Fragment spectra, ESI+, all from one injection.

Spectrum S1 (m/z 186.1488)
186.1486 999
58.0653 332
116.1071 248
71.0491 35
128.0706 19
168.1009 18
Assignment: Ion formula C10H20NO2+; adduct and structure open. Observed at 1.1 min.
Peaks: 186.1486: C10H20NO2+ precursor; 128.0706: C6H10NO2+ loss of C4H10; 116.1071: C6H14NO+ loss of C4H6O; 71.0491: C4H7O+ loss of C6H13NO; 58.0653: C3H8N+ loss of C7H12O2

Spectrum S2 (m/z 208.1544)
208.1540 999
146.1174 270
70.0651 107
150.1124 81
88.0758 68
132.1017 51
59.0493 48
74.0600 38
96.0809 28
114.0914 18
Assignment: Ion formula C9H22NO4+; adduct and structure open. Observed at 1.1 min.
Peaks: 208.1540: C9H22NO4+ precursor; 150.1124: C6H16NO3+ loss of C3H6O; 146.1174: C7H16NO2+ loss of C2H6O2; 132.1017: C6H14NO2+ loss of C3H8O2; 114.0914: C6H12NO+ loss of C3H10O3; 96.0809: C6H10N+ loss of C3H12O4; 88.0758: C4H10NO+ loss of C5H12O3; 74.0600: C3H8NO+ loss of C6H14O3; 70.0651: C4H8N+ loss of C5H14O4; 59.0493: C3H7O+ loss of C6H15NO3

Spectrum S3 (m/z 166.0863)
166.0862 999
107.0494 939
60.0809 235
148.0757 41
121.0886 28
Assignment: Ion formula C9H12NO2+; adduct and structure open. Observed at 1.2 min.
Peaks: 166.0862: C9H12NO2+ precursor; 148.0757: C9H10NO+ loss of H2O; 107.0494: C7H7O+ loss of C2H5NO

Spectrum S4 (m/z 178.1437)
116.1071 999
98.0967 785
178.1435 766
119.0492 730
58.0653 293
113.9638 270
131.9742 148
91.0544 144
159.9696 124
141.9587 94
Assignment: Ion formula C8H20NO3+; adduct and structure open. May be an in-source fragment. Observed at 1.2 min.
Peaks: 178.1435: C8H20NO3+ precursor; 116.1071: C6H14NO+ loss of C2H6O2; 98.0967: C6H12N+ loss of C2H8O3; 91.0544: C7H7+ loss of CH13NO3; 58.0653: C3H8N+ loss of C5H12O3

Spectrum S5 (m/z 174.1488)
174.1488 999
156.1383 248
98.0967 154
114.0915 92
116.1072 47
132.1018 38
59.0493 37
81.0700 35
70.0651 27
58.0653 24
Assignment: Ion formula C9H20NO2+; adduct and structure open. May be an in-source fragment. Observed at 1.2 min.
Peaks: 174.1488: C9H20NO2+ precursor; 156.1383: C9H18NO+ loss of H2O; 132.1018: C6H14NO2+ loss of C3H6; 116.1072: C6H14NO+ loss of C3H6O; 114.0915: C6H12NO+ loss of C3H8O; 98.0967: C6H12N+ loss of C3H8O2; 81.0700: C6H9+ loss of C3H11NO2; 70.0651: C4H8N+ loss of C5H12O2; 59.0493: C3H7O+ loss of C6H13NO; 58.0653: C3H8N+ loss of C6H12O2

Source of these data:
Study organism: Cyanobacteria
Acquired on: Q Exactive
Study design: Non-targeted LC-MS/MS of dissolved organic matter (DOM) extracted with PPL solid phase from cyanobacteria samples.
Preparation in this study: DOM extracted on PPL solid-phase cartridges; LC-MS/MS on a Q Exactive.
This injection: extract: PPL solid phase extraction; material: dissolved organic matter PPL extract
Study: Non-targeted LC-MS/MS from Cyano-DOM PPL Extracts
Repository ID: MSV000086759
